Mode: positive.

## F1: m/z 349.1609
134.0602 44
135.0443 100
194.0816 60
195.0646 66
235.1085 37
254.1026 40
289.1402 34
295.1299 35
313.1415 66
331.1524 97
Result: Ion C14H25N2O8+, likely [M+H]+ of C14H24N2O8; structure open. Estimated probability 0.91. Eluted at 58 s.

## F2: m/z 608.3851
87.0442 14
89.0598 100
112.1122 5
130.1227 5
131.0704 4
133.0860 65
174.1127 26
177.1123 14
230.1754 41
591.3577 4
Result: The ion is C26H58NO14+. Likely class: Organooxygen compounds. Estimated probability 0.99. Eluted at 280 s.

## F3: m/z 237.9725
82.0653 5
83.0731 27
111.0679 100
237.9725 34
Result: Unassigned. Eluted at 304 s.

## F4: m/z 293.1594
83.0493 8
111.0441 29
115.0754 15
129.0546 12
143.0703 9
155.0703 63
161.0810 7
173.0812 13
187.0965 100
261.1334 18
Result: Ion C13H25O7+, likely [M+H]+ of C13H24O7; structure open. Estimated probability 1.00. Eluted at 315 s.

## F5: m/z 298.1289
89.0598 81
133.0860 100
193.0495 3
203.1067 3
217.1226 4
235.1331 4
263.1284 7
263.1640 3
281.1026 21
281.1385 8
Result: Ion C14H20NO6+, likely [M+NH4]+ of C14H16O6; structure open. Estimated probability 0.71. Eluted at 374 s.
Candidates for C14H16O6 [M+NH4]+, with the chance of each: 13% O=C1OCCOCCOCCOC(=O)c2ccccc21 (in silico); 8% O=C1OCCOCCOCCOC(=O)c2cccc1c2; 4% O=C1OCCOCCOCCOC(=O)c2ccc1cc2; 75% other

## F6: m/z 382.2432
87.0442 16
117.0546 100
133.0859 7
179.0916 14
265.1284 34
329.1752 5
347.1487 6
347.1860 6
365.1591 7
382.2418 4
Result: Ion C17H36NO8+, likely [M+NH4]+ of C17H32O8; structure open. Estimated probability 0.96. Eluted at 418 s.

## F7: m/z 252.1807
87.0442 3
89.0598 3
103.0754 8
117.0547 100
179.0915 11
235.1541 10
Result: The ion is C11H26NO5+. Estimated probability 1.00. Eluted at 435 s.

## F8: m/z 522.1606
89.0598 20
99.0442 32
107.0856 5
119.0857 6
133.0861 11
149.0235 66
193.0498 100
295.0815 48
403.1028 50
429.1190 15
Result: Ion C24H28NO12+, likely [M+NH4]+ of C24H24O12; structure open. Estimated probability 0.99. Eluted at 457 s.

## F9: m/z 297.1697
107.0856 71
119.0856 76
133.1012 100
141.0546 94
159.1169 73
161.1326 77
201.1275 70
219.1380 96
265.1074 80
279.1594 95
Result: No confident match or formula. Eluted at 461 s.

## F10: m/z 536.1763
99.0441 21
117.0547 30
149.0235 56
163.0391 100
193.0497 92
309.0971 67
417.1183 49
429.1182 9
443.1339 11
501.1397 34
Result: Ion C25H30NO12+, likely [M+NH4]+ of C25H26O12; structure open. Estimated probability 0.99. Eluted at 523 s.

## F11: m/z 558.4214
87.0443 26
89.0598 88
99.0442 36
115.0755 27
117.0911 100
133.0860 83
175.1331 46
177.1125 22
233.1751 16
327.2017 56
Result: Ion C27H60NO10+, likely [M+NH4]+ of C27H56O10; structure open. Estimated probability 0.91. Eluted at 525 s.

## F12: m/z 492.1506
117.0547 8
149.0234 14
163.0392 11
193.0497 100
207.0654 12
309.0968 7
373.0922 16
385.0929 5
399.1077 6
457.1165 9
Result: Ion C23H26NO11+, likely [M+NH4]+ of C23H22O11; structure open. Estimated probability 0.94. Eluted at 540 s.

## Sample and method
Source given for the study: environmental samples
Mass spectrometer: Q Exactive
Study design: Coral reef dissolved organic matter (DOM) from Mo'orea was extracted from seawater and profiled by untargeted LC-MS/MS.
Method: Q Exactive LC-MS/MS, PPL extract
Setting: coral reef, Mo'orea
Material: seawater DOM (PPL extract)
Dataset: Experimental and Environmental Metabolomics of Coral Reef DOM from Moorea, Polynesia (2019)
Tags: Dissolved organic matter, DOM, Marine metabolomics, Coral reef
